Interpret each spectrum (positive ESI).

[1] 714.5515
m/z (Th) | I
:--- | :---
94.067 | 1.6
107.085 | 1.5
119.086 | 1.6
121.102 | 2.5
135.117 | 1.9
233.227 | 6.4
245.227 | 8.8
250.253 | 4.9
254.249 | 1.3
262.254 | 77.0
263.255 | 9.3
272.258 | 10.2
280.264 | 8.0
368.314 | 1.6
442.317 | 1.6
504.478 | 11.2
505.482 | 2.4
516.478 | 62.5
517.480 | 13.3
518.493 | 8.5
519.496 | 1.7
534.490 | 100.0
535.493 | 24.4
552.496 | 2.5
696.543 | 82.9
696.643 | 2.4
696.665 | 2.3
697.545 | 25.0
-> Likely formula C40H75NO9 ([M+H]+, ion C40H76NO9+). Likely class: Sphingolipids. Elutes at 14.7 min.
Assigned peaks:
233.227 C17H29+
245.227 C18H29+
250.253 C17H32N+
262.254 C18H32N+
272.258 C16H34NO2+
280.264 C18H34NO+
504.478 C33H62NO2+
516.478 C34H62NO2+ loss of C6H14O7
518.493 C34H64NO2+ loss of C6H12O7
534.490 C34H64NO3+ loss of C6H12O6
696.543 C40H74NO8+ loss of H2O

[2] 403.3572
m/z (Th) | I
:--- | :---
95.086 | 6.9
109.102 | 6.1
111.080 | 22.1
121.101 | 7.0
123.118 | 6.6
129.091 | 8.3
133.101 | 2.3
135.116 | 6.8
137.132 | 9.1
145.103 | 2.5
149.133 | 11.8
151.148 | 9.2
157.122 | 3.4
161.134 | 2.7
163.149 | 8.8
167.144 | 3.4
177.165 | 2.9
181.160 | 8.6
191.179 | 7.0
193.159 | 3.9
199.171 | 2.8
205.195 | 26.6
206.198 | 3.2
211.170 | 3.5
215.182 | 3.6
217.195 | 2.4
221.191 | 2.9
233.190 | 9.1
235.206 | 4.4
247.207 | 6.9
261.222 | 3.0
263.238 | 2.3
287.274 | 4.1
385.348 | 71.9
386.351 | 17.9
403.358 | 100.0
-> Ion formula C27H47O2+; adduct and structure open. Elutes at 14.9 min.
Assigned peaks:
95.086 C7H11+
109.102 C8H13+
111.080 C7H11O+
129.091 C7H13O2+
137.132 C10H17+
151.148 C11H19+
157.122 C9H17O2+
167.144 C11H19O+
191.179 C14H23+
193.159 C13H21O+
205.195 C15H25+ loss of C12H22O2
221.191 C15H25O+ loss of C12H22O
233.190 C16H25O+ loss of C11H22O
235.206 C16H27O+ loss of C11H20O
261.222 C18H29O+ loss of C9H18O
287.274 C21H35+ loss of C6H12O2
385.348 C27H45O+ loss of H2O
403.358 C27H47O2+ precursor

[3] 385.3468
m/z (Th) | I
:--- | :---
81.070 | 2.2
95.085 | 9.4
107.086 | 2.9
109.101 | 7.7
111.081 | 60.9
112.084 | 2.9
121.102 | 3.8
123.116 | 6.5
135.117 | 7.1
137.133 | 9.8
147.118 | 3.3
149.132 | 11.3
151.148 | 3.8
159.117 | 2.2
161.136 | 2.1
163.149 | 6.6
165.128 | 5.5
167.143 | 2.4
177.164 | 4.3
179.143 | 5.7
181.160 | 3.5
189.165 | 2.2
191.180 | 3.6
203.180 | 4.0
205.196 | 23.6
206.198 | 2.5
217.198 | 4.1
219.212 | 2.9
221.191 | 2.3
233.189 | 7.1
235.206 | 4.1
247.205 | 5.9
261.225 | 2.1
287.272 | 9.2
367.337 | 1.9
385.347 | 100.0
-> Best ion formula, uncertain: C27H45O+. Elutes at 14.9 min.
Assigned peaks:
95.085 C7H11+
107.086 C8H11+
109.101 C8H13+
111.081 C7H11O+
137.133 C10H17+
151.148 C11H19+
165.128 C11H17O+
177.164 C13H21+
179.143 C12H19O+
191.180 C14H23+ loss of C13H22O
205.196 C15H25+ loss of C12H20O
233.189 C16H25O+ loss of C11H20
235.206 C16H27O+ loss of C11H18
247.205 C17H27O+ loss of C10H18
287.272 C21H35+ loss of C6H10O
385.347 C27H45O+ precursor

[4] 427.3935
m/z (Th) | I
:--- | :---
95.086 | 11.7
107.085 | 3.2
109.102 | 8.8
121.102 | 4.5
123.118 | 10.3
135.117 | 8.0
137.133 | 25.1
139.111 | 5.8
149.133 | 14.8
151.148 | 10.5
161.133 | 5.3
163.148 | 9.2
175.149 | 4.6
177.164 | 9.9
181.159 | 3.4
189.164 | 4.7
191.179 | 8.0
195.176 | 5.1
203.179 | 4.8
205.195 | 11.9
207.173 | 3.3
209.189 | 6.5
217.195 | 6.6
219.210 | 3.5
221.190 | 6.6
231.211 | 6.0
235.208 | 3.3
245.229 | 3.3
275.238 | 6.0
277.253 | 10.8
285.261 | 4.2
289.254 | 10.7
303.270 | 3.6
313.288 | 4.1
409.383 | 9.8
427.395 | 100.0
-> Ion formula C30H51O+; adduct and structure open. Elutes at 14.9 min.
Assigned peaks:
95.086 C7H11+
107.085 C8H11+
109.102 C8H13+
137.133 C10H17+
139.111 C9H15O+
151.148 C11H19+
177.164 C13H21+
181.159 C12H21O+
189.164 C14H21+
191.179 C14H23+
205.195 C15H25+
209.189 C14H25O+
217.195 C16H25+
219.210 C16H27+
221.190 C15H25O+
231.211 C17H27+ loss of C13H24O
275.238 C19H31O+ loss of C11H20
277.253 C19H33O+ loss of C11H18
289.254 C20H33O+ loss of C10H18
313.288 C23H37+ loss of C7H14O
409.383 C30H49+ loss of H2O
427.395 C30H51O+ precursor

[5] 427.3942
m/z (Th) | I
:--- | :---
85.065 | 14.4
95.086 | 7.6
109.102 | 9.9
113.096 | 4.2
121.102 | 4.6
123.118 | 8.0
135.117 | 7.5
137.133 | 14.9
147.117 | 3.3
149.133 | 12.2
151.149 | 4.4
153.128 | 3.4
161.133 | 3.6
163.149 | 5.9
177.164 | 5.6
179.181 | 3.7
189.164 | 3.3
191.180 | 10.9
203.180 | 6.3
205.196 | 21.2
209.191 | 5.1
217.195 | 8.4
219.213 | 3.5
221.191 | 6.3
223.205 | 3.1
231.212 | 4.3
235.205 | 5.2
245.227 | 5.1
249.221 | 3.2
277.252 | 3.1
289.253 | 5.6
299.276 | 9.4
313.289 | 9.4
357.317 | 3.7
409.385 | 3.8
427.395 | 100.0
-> Ion formula C30H51O+; adduct and structure open. Elutes at 15.2 min.
Assigned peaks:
85.065 C5H9O+
95.086 C7H11+
109.102 C8H13+
113.096 C7H13O+
137.133 C10H17+
151.149 C11H19+
153.128 C10H17O+
177.164 C13H21+
189.164 C14H21+
191.180 C14H23+
205.196 C15H25+
217.195 C16H25+
221.191 C15H25O+
223.205 C15H27O+
235.205 C16H27O+ loss of C14H24
245.227 C18H29+ loss of C12H22O
249.221 C17H29O+ loss of C13H22
277.252 C19H33O+ loss of C11H18
289.253 C20H33O+ loss of C10H18
313.289 C23H37+ loss of C7H14O
409.385 C30H49+ loss of H2O
427.395 C30H51O+ precursor

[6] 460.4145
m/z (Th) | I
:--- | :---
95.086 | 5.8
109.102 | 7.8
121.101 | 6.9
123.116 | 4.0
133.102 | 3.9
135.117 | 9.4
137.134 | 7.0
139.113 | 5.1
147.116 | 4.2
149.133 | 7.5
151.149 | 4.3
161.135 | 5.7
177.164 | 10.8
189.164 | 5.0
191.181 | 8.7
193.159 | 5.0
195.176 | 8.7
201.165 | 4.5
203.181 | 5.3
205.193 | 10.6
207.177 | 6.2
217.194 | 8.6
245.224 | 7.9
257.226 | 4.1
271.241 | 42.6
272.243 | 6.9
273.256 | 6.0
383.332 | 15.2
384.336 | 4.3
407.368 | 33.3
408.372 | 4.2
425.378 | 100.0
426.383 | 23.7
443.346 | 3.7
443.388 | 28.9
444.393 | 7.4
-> Likely formula C30H50O2 ([M+NH4]+, ion C30H54NO2+). Elutes at 14.8 min.
Assigned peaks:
95.086 C7H11+
139.113 C9H15O+
177.164 C13H21+
189.164 C14H21+
193.159 C13H21O+
217.194 C16H25+
257.226 C19H29+
271.241 C20H31+ loss of C10H23NO2
383.332 C27H43O+ loss of C3H11NO
407.368 C30H47+ loss of 2 H2O + NH3
425.378 C30H49O+ loss of H2O + NH3
443.388 C30H51O2+ loss of NH3

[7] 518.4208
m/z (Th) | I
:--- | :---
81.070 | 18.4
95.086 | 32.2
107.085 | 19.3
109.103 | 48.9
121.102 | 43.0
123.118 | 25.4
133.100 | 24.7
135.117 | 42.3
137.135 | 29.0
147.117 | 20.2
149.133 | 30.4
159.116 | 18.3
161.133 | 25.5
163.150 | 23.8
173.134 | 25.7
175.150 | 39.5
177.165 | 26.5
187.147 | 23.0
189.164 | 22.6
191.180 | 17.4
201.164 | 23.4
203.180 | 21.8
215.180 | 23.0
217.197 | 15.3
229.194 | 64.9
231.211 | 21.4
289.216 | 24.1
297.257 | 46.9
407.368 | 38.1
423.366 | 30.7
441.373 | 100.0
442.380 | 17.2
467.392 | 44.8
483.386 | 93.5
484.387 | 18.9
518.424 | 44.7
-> Likely formula C32H52O4 ([M+NH4]+, ion C32H56NO4+). Elutes at 15.1 min.
Assigned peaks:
81.070 C6H9+
95.086 C7H11+
107.085 C8H11+
177.165 C13H21+
187.147 C14H19+
189.164 C14H21+
191.180 C14H23+
201.164 C15H21+
215.180 C16H23+
229.194 C17H25+
231.211 C17H27+
289.216 C19H29O2+
297.257 C22H33+
407.368 C30H47+ loss of C2H9NO4
441.373 C30H49O2+ loss of C2H7NO2
442.380 C30H50O2+•
518.424 C32H56NO4+ precursor

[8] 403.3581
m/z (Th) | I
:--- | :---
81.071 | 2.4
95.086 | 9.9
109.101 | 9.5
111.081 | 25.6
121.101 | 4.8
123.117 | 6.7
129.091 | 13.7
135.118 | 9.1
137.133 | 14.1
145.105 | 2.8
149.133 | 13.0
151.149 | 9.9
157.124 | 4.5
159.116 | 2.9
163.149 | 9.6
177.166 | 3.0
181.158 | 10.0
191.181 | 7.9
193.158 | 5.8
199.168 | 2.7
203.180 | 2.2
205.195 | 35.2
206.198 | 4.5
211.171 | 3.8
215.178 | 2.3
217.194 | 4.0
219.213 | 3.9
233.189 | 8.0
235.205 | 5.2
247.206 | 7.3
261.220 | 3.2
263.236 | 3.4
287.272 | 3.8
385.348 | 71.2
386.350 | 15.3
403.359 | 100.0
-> Ion formula C27H47O2+; adduct and structure open. Elutes at 15.2 min.
Assigned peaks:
95.086 C7H11+
109.101 C8H13+
111.081 C7H11O+
129.091 C7H13O2+
137.133 C10H17+
151.149 C11H19+
181.158 C12H21O+
193.158 C13H21O+
205.195 C15H25+ loss of C12H22O2
233.189 C16H25O+ loss of C11H22O
235.205 C16H27O+ loss of C11H20O
247.206 C17H27O+ loss of C10H20O
261.220 C18H29O+ loss of C9H18O
263.236 C18H31O+ loss of C9H16O
287.272 C21H35+ loss of C6H12O2
385.348 C27H45O+ loss of H2O
403.359 C27H47O2+ precursor

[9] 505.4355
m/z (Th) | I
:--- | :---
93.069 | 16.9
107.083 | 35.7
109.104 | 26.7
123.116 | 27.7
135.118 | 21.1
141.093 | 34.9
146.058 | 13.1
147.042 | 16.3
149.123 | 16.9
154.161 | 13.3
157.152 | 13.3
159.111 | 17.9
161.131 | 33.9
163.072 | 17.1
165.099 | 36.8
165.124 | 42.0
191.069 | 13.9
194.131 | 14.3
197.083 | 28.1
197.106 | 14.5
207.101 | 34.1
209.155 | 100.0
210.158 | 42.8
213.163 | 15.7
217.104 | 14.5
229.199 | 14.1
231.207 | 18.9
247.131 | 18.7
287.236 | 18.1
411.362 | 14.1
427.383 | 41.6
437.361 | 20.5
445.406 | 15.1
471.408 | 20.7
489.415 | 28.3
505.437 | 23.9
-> Unassigned. Elutes at 15.0 min.

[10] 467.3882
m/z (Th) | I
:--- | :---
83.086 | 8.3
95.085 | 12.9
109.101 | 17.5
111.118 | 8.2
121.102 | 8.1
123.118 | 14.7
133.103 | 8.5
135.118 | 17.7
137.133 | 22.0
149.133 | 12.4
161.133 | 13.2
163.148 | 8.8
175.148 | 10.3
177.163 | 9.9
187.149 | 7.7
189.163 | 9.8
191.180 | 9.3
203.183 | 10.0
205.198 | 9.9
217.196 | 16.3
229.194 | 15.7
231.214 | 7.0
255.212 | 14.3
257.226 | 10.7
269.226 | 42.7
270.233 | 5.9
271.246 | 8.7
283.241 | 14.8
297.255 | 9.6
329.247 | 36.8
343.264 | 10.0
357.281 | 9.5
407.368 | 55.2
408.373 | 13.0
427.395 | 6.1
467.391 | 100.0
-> Unassigned. Elutes at 15.2 min.

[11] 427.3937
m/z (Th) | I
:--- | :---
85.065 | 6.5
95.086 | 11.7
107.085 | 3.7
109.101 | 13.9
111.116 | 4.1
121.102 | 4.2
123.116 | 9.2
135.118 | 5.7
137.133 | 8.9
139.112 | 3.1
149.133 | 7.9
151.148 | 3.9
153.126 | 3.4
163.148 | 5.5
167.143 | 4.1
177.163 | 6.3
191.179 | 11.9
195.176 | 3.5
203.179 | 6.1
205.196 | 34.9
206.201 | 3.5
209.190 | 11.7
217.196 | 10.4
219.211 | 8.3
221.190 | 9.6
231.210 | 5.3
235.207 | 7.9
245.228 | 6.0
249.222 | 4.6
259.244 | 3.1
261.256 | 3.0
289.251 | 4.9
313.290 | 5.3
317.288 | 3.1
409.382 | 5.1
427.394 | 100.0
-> Likely formula C30H50O ([M+H]+, ion C30H51O+). Elutes at 15.0 min.
Assigned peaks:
85.065 C5H9O+
95.086 C7H11+
107.085 C8H11+
109.101 C8H13+
111.116 C8H15+
137.133 C10H17+
139.112 C9H15O+
151.148 C11H19+
167.143 C11H19O+
177.163 C13H21+
191.179 C14H23+
205.196 C15H25+
209.190 C14H25O+
219.211 C16H27+
221.190 C15H25O+
231.210 C17H27+ loss of C13H24O
249.222 C17H29O+ loss of C13H22
289.251 C20H33O+ loss of C10H18
409.382 C30H49+ loss of H2O
427.394 C30H51O+ precursor

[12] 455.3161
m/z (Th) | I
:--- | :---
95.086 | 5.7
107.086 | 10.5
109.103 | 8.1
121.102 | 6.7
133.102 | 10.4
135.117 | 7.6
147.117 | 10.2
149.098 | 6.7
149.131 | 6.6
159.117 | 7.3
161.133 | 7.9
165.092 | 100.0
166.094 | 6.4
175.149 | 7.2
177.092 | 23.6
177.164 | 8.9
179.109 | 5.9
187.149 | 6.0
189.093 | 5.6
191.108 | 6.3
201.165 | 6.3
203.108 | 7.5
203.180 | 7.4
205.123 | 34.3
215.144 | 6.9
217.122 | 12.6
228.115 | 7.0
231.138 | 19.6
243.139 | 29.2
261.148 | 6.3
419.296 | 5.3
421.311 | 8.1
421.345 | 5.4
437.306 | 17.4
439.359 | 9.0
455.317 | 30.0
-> Ion formula C29H43O4+; adduct and structure open. Elutes at 15.1 min.
Ranked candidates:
13'-carboxy-alpha-tocotrienol, CC(=CCCC(C)=CCCC1(C)CCc2c(C)c(O)c(C)c(C)c2O1)CCC=C(C)C(=O)O as [M+H]+ (9%)
COc1cc(C)c(OC)c(CC=C(C)CC(=O)C=C(C)CCC=C(C)CCC(O)C(C)(C)O)c1 as [M+H-H2O]+ (3%)
other (88%)
Assigned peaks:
95.086 C7H11+
107.086 C8H11+
165.092 C10H13O2+
177.092 C11H13O2+
177.164 C13H21+
187.149 C14H19+
201.165 C15H21+
205.123 C13H17O2+
215.144 C15H19O+
217.122 C14H17O2+
231.138 C15H19O2+
243.139 C16H19O2+
261.148 C16H21O3+ loss of C13H22O
419.296 C29H39O2+ loss of 2 H2O
437.306 C29H41O3+ loss of H2O
455.317 C29H43O4+ precursor

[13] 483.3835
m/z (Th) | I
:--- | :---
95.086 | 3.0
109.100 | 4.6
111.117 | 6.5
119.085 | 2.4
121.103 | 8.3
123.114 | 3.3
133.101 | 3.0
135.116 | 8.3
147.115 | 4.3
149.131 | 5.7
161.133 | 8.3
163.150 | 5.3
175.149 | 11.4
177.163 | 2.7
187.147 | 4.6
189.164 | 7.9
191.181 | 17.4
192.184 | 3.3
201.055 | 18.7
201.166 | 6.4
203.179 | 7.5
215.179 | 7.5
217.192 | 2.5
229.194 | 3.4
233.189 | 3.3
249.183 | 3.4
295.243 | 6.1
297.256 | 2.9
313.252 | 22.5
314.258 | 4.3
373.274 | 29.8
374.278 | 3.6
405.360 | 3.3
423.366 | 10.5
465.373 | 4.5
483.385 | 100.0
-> Ion formula C32H51O3+; adduct and structure open. Likely class: Prenol lipids. Elutes at 15.0 min.
Ranked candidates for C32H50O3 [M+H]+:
C=C(C)C1CCC2(C(=O)OCC)CCC3(C)C(CCC4C5(C)CCC(=O)C(C)(C)C5CCC43C)C12 (5%)
C=C(C)C1CCC2(C)CCC3(C)C(CCC4C5(C)CCCC(C)(C(=O)OC(C)=O)C5CCC43C)C12 (4%)
C=C(C)C1CCC2(COC(C)=O)CCC3(C)C(CCC4C5(C)CCC(=O)C(C)(C)C5CCC43C)C12 (4%)
other (87%)
Assigned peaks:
95.086 C7H11+
111.117 C8H15+
119.085 C9H11+
187.147 C14H19+
189.164 C14H21+
201.055 C12H9O3+
215.179 C16H23+
233.189 C16H25O+
295.243 C22H31+ loss of C10H20O3
313.252 C22H33O+ loss of C10H18O2
373.274 C24H37O3+ loss of C8H14
465.373 C32H49O2+ loss of H2O
483.385 C32H51O3+ precursor

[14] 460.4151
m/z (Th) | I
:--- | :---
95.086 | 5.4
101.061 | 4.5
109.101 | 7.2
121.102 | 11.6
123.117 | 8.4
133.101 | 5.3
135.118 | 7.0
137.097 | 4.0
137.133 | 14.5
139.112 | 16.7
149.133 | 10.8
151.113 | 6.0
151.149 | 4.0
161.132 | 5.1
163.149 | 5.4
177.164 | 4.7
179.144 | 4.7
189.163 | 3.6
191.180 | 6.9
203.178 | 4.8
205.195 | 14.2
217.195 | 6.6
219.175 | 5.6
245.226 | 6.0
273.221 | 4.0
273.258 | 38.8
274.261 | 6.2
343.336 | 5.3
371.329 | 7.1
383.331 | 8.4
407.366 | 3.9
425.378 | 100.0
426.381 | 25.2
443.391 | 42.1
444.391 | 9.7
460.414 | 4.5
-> Likely formula C30H50O2 ([M+NH4]+, ion C30H54NO2+). Elutes at 14.8 min.
Assigned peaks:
95.086 C7H11+
101.061 C5H9O2+
109.101 C8H13+
137.097 C9H13O+
137.133 C10H17+
139.112 C9H15O+
151.149 C11H19+
177.164 C13H21+
179.144 C12H19O+
191.180 C14H23+
205.195 C15H25+
217.195 C16H25+
219.175 C15H23O+
245.226 C18H29+
273.258 C20H33+ loss of C10H21NO2
343.336 C25H43+ loss of C5H11NO2
383.331 C27H43O+ loss of C3H11NO
425.378 C30H49O+ loss of H2O + NH3
460.414 C30H54NO2+ precursor

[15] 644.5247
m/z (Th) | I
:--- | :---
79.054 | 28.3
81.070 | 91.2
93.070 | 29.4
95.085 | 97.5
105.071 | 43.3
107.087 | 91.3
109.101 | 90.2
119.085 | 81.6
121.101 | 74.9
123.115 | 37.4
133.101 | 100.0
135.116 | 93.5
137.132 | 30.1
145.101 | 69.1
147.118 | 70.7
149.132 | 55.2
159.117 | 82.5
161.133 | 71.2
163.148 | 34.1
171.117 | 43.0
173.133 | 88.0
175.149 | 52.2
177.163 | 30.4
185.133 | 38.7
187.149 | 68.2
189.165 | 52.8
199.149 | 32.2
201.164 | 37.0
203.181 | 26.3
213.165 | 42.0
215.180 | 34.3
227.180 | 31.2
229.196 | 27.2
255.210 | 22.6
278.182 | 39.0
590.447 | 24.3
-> Likely formula C40H66O5 ([M+NH4]+, ion C40H70NO5+). Likely class: Prenol lipids. Elutes at 14.7 min.
Assigned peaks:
79.054 C6H7+
81.070 C6H9+
93.070 C7H9+
95.085 C7H11+
105.071 C8H9+
109.101 C8H13+
119.085 C9H11+
137.132 C10H17+
145.101 C11H13+
171.117 C13H15+
173.133 C13H17+
185.133 C14H17+
187.149 C14H19+
201.164 C15H21+
215.180 C16H23+
227.180 C17H23+
229.196 C17H25+
255.210 C19H27+

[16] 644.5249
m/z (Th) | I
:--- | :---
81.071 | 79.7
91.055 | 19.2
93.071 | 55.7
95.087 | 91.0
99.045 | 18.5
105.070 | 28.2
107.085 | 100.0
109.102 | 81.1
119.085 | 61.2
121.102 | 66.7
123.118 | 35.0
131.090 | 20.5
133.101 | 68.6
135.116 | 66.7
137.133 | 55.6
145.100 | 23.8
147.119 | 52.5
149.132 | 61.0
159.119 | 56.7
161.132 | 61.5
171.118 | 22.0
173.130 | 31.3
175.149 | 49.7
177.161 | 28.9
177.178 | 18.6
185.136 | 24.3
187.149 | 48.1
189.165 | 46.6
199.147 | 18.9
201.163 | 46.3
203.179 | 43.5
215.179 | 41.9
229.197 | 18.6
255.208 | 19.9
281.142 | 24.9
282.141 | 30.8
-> Ion formula C40H70NO5+; adduct and structure open. Likely class: Prenol lipids. Elutes at 14.7 min.
Assigned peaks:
93.071 C7H9+
99.045 C5H7O2+
105.070 C8H9+
107.085 C8H11+
109.102 C8H13+
119.085 C9H11+
137.133 C10H17+
145.100 C11H13+
171.118 C13H15+
187.149 C14H19+
199.147 C15H19+
201.163 C15H21+
215.179 C16H23+
281.142 C18H19NO2+•

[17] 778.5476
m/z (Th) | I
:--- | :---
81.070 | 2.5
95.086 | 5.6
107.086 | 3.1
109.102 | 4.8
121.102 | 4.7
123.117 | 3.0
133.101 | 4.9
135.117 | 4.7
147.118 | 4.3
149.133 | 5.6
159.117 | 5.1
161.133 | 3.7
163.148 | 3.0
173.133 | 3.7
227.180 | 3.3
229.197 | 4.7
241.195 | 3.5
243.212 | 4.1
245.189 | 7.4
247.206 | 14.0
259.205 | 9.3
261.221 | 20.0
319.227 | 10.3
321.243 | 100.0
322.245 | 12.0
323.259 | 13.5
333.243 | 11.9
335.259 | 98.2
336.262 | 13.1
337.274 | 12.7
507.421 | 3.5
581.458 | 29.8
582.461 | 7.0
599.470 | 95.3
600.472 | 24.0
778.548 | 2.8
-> Formula only (level 4): ion C44H76NO10+; adduct uncertain. Elutes at 15.0 min.
Assigned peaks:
95.086 C7H11+
243.212 C18H27+
245.189 C17H25O+
247.206 C17H27O+
259.205 C18H27O+
261.221 C18H29O+
319.227 C20H31O3+
321.243 C20H33O3+
323.259 C20H35O3+
333.243 C21H33O3+
335.259 C21H35O3+
337.274 C21H37O3+
581.458 C38H61O4+ loss of C6H15NO6
599.470 C41H61NO2+•
778.548 C44H76NO10+ precursor

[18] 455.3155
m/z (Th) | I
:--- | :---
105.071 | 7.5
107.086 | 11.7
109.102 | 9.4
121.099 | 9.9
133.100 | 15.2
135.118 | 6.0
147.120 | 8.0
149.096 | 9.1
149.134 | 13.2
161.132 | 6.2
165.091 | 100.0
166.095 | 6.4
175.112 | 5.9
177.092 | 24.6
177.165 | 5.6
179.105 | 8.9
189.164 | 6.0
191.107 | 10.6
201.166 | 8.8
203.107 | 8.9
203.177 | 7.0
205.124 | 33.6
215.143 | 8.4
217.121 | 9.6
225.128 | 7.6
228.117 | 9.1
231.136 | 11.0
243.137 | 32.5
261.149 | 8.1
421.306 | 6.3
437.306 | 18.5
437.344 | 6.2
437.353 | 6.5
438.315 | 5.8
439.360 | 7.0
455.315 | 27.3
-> Ion formula C29H43O4+; adduct and structure open. Elutes at 15.1 min.
Ranked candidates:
13'-carboxy-alpha-tocotrienol, CC(=CCCC(C)=CCCC1(C)CCc2c(C)c(O)c(C)c(C)c2O1)CCC=C(C)C(=O)O as [M+H]+ (9%)
COc1cc(C)c(OC)c(CC=C(C)CC(=O)C=C(C)CCC=C(C)CCC(O)C(C)(C)O)c1 as [M+H-H2O]+ (3%)
other (88%)
Assigned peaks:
107.086 C8H11+
109.102 C8H13+
149.096 C10H13O+
165.091 C10H13O2+
175.112 C12H15O+
177.092 C11H13O2+
189.164 C14H21+
191.107 C12H15O2+
203.107 C13H15O2+
215.143 C15H19O+
217.121 C14H17O2+
225.128 C16H17O+
243.137 C16H19O2+
261.149 C16H21O3+ loss of C13H22O
437.306 C29H41O3+ loss of H2O
455.315 C29H43O4+ precursor

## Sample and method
Source given for the study: eudicotyledons
Mass spectrometer: Maxis II q-TOF
Preparation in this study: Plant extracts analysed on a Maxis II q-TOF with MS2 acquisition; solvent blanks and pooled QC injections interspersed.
Project: Various plant parts
Tags: Euphorbia, LC-MS
